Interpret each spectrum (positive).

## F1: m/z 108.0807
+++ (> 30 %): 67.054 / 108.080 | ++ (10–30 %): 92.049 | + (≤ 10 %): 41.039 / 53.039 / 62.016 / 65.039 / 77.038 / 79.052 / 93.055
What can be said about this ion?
The ion is C7H10N+. Likely class: Pyridines and derivatives.
Peak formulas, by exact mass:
m/z 41.039 C3H5+ (loss of C4H5N)
m/z 53.039 C4H5+ (loss of C3H5N)
m/z 65.039 C5H5+ (loss of C2H5N)
m/z 67.054 C5H7+ (loss of C2H3N)
m/z 77.038 C6H5+ (loss of CH5N)
m/z 92.049 C6H6N+ (loss of CH4)
m/z 108.080 precursor

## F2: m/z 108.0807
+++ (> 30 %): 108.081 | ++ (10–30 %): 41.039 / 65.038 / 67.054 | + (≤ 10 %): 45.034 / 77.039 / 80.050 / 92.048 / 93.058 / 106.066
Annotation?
Neutral formula C7H9N ([M+H]+); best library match 2,6-Dimethylpyridine, SMILES Cc1cccc(C)n1. Compound class: Organoheterocyclic compounds / Pyridines and derivatives. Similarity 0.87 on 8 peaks.
Peak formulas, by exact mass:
m/z 41.039 C3H5+ (loss of C4H5N)
m/z 65.038 C5H5+ (loss of C2H5N)
m/z 67.054 C5H7+ (loss of C2H3N)
m/z 80.050 C5H6N+ (loss of C2H4)
m/z 92.048 C6H6N+ (loss of CH4)
m/z 93.058 C6H7N+•
m/z 108.081 precursor

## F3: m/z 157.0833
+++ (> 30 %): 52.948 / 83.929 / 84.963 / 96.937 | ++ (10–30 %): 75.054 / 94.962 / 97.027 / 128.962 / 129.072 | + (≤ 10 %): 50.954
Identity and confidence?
Unassigned.

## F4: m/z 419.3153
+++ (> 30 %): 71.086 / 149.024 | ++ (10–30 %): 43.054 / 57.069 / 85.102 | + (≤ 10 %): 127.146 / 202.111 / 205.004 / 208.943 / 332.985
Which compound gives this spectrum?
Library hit: Bis(3,5,5-trimethylhexyl) phthalate; C26H42O4; [M+H]+; CC(CCOC(=O)c1ccccc1C(=O)OCCC(C)CC(C)(C)C)CC(C)(C)C. Could also be Maxacalcitol (C=C1C(=CC=C2CCCC3(C)C2CCC3C(C)OCCC(C)(C)O)CC(O)CC1O). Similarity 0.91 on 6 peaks.
Peak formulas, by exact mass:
m/z 43.054 C3H7+
m/z 57.069 C4H9+
m/z 71.086 C5H11+
m/z 85.102 C6H13+
m/z 149.024 C8H5O3+

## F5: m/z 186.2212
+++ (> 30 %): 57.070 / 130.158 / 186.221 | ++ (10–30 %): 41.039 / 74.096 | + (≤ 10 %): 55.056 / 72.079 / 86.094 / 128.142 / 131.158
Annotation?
The ion is C12H28N+. Likely class: Organonitrogen compounds.
Peak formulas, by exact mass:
m/z 41.039 C3H5+ (loss of C9H23N)
m/z 57.070 C4H9+ (loss of C8H19N)
m/z 74.096 C4H12N+ (loss of C8H16)
m/z 130.158 C8H20N+ (loss of C4H8)
m/z 186.221 precursor

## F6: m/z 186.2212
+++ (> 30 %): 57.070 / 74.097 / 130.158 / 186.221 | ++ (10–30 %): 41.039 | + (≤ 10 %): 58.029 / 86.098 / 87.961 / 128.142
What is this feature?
The ion is C12H28N+. Likely class: Organonitrogen compounds.
Peak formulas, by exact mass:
m/z 41.039 C3H5+ (loss of C9H23N)
m/z 57.070 C4H9+ (loss of C8H19N)
m/z 74.097 C4H12N+ (loss of C8H16)
m/z 128.142 C8H18N+ (loss of C4H10)
m/z 130.158 C8H20N+ (loss of C4H8)
m/z 186.221 precursor

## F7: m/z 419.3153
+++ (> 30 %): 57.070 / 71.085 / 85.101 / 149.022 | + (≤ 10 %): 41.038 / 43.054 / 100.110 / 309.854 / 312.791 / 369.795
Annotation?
Neutral formula C26H42O4 ([M+H]+); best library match Bis(3,5,5-trimethylhexyl) phthalate, SMILES CC(CCOC(=O)c1ccccc1C(=O)OCCC(C)CC(C)(C)C)CC(C)(C)C. Ambiguous: Maxacalcitol (C=C1C(=CC=C2CCCC3(C)C2CCC3C(C)OCCC(C)(C)O)CC(O)CC1O) fits too. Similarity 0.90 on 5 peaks.
Peak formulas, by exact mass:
m/z 43.054 C3H7+
m/z 57.070 C4H9+
m/z 71.085 C5H11+
m/z 85.101 C6H13+
m/z 149.022 C8H5O3+

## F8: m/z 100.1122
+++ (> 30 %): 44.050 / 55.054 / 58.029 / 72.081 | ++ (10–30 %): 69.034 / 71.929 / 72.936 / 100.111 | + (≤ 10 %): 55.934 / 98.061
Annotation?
Ion C6H14N+, likely [M+H]+ of C6H13N; structure open.
Chance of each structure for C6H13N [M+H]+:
CC1CCCCN1 (13%)
Cyclohexylamine, NC1CCCCC1 (6%)
2,5-dimethylpyrrolidine, CC1CCC(C)N1 (3%)
not listed (78%)
Peak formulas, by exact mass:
m/z 44.050 C2H6N+ (loss of C4H8)
m/z 55.054 C4H7+ (loss of C2H7N)
m/z 72.081 C4H10N+ (loss of C2H4)
m/z 100.111 precursor

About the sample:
Organism or sample type: Homo sapiens
MS platform: 6545 Q-TOF LC/MS
Project: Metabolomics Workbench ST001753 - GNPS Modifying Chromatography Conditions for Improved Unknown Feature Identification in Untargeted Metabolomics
Keywords: GNPS
